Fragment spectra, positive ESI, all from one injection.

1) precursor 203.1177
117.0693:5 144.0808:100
C12H14N2O, seen as [M+H]+; assigned to N-Acetyltryptamine, CC(=O)NCCc1c[nH]c2ccccc12. Class: Indoles and derivatives. Confidence 0.93.
Peaks: 144.0808 C10H10N+ (*CCc1c[nH]c2ccccc12); 117.0693 C9H9+ loss of C3H6N2O
Ranked candidates for C12H14N2O [M+H]+: 93% N-Acetyltryptamine, CC(=O)NCCc1c[nH]c2ccccc12; 7% other

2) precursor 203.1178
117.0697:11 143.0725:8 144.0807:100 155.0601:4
C12H14N2O, seen as [M+H]+; assigned to N-Acetyltryptamine, CC(=O)NCCc1c[nH]c2ccccc12. Confidence 0.94.
Peaks: 155.0601 C10H7N2+ loss of C2H8O; 144.0807 C10H10N+ (*CCc1c[nH]c2ccccc12); 117.0697 C9H9+ loss of C3H6N2O
Ranked candidates for C12H14N2O [M+H]+: 94% N-Acetyltryptamine, CC(=O)NCCc1c[nH]c2ccccc12; 6% other

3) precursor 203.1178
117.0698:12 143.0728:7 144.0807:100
C12H14N2O, seen as [M+H]+; assigned to N-Acetyltryptamine, CC(=O)NCCc1c[nH]c2ccccc12. Confidence 0.94.
Peaks: 144.0807 C10H10N+ (*CCc1c[nH]c2ccccc12); 117.0698 C9H9+ loss of C3H6N2O
Ranked candidates for C12H14N2O [M+H]+: 94% N-Acetyltryptamine, CC(=O)NCCc1c[nH]c2ccccc12; 6% other

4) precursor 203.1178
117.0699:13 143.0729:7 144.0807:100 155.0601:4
C12H14N2O, seen as [M+H]+; assigned to N-Acetyltryptamine, CC(=O)NCCc1c[nH]c2ccccc12. Class: Indoles and derivatives. Confidence 0.94.
Peaks: 155.0601 C10H7N2+ loss of C2H8O; 144.0807 C10H10N+ (*CCc1c[nH]c2ccccc12); 117.0699 C9H9+ loss of C3H6N2O
Ranked candidates for C12H14N2O [M+H]+: 94% N-Acetyltryptamine, CC(=O)NCCc1c[nH]c2ccccc12; 6% other

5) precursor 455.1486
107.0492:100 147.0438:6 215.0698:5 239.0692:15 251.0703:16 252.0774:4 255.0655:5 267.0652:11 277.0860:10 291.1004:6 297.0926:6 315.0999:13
Ion C28H23O6+, likely [M+H]+ of C28H22O6; structure open. Confidence 0.99.
Peaks: 277.0860 C18H13O3+; 267.0652 C16H11O4+; 255.0655 C15H11O4+; 251.0703 C16H11O3+; 215.0698 C13H11O3+; 147.0438 C9H7O2+; 107.0492 C7H7O+
Ranked candidates for C28H22O6 [M+H]+: 18% Quadrangularin A, Oc1ccc(C=C2c3cc(O)cc(O)c3C(c3ccc(O)cc3)C2c2cc(O)cc(O)c2)cc1; 7% Oc1ccc(C=C2c3c(O)cc(O)cc3C(c3ccc(O)cc3)C2c2cc(O)cc(O)c2)cc1; 5% Pallidol, Oc1ccc(C2c3c(O)cc(O)cc3C3C(c4ccc(O)cc4)c4c(O)cc(O)cc4C23)cc1; 4% Ampelopsin F, Oc1ccc(C2c3c(O)cc(O)cc3C3c4c(O)cc(O)cc4C2C3c2ccc(O)cc2)cc1; 66% other

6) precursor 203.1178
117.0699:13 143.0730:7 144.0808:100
C12H14N2O, seen as [M+H]+; assigned to N-Acetyltryptamine, CC(=O)NCCc1c[nH]c2ccccc12. Class: Indoles and derivatives. Confidence 0.94.
Peaks: 144.0808 C10H10N+ (*CCc1c[nH]c2ccccc12); 117.0699 C9H9+ loss of C3H6N2O
Ranked candidates for C12H14N2O [M+H]+: 94% N-Acetyltryptamine, CC(=O)NCCc1c[nH]c2ccccc12; 6% other

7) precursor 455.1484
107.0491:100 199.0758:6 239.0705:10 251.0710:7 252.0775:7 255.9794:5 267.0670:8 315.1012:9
Ion C28H23O6+, likely [M+H]+ of C28H22O6; structure open. Confidence 0.97.
Peaks: 315.1012 C21H15O3+; 251.0710 C16H11O3+; 239.0705 C15H11O3+; 199.0758 C13H11O2+; 107.0491 C7H7O+
Ranked candidates for C28H22O6 [M+H]+: 26% Pallidol, Oc1ccc(C2c3c(O)cc(O)cc3C3C(c4ccc(O)cc4)c4c(O)cc(O)cc4C23)cc1; 18% Oc1ccc(CC2=C(c3cc(O)cc(O)c3)C(c3ccc(O)cc3)c3c(O)cc(O)cc32)cc1; 13% Ampelopsin F, Oc1ccc(C2c3c(O)cc(O)cc3C3c4c(O)cc(O)cc4C2C3c2ccc(O)cc2)cc1; 4% Ampelopsin D, Oc1ccc(C=C2c3cc(O)cc(O)c3C(c3cc(O)cc(O)c3)C2c2ccc(O)cc2)cc1; 4% Oc1ccc(C=C2c3c(O)cc(O)cc3C(c3ccc(O)cc3)C2c2cc(O)cc(O)c2)cc1; 35% other

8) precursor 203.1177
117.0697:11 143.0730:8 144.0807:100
C12H14N2O, seen as [M+H]+; assigned to N-Acetyltryptamine, CC(=O)NCCc1c[nH]c2ccccc12. Class: Indoles and derivatives. Confidence 0.94.
Peaks: 144.0807 C10H10N+ (*CCc1c[nH]c2ccccc12); 117.0697 C9H9+ loss of C3H6N2O
Ranked candidates for C12H14N2O [M+H]+: 94% N-Acetyltryptamine, CC(=O)NCCc1c[nH]c2ccccc12; 6% other
